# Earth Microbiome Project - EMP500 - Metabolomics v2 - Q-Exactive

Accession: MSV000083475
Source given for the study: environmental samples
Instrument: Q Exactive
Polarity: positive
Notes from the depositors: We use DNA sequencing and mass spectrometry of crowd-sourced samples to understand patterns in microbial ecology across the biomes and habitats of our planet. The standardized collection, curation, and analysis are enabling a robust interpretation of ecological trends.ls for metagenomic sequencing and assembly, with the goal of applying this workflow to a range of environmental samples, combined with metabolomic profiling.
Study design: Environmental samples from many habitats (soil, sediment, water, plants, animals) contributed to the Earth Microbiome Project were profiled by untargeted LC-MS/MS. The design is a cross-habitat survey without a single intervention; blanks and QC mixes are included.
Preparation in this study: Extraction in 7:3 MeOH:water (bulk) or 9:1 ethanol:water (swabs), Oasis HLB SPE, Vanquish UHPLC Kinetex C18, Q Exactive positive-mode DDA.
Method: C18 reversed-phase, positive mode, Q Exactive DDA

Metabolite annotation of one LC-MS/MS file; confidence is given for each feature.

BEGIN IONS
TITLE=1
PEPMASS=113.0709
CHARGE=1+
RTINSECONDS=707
58.0656 100 C3H8N+ (C2HNO lost)
69.0450 40 C3H5N2+ (C2H4O lost)
72.0810 10
83.0604 14 C4H7N2+ (CH2O lost)
85.0761 18 C4H9N2+ (CO lost)
113.0709 89 precursor
END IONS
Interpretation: Ion formula C5H9N2O+; adduct and structure open. Estimated probability 1.00.

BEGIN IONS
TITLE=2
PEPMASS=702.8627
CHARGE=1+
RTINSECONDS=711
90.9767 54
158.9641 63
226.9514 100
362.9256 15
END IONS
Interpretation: Unknown.

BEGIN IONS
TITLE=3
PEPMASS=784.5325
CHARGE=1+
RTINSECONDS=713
67.0546 8 C5H7+
81.0700 13 C6H9+
83.0856 8 C6H11+
95.0855 12 C7H11+
109.1011 8 C8H13+
252.2686 7 C17H34N+
294.2795 10 C19H36NO+
312.2891 18 C19H38NO2+
506.4898 9
524.5031 100 C33H66NO3+
END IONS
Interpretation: Ion C39H79NO12P+, likely [M+H]+ of C39H78NO12P; structure open. Likely class: Sphingolipids. Estimated probability 0.94.

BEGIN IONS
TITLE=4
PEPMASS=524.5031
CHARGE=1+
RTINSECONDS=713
67.0546 18 C5H7+
69.0701 11 C5H9+
81.0700 19 C6H9+
84.0443 10 C4H6NO+
95.0854 20 C7H11+
184.8885 12
294.2788 16 C19H36NO+
312.2902 32 C19H38NO2+
506.4938 12 C33H64NO2+ (H2O lost)
524.5025 100 precursor
END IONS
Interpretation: Ion formula C33H66NO3+; adduct and structure open. Estimated probability 0.99.
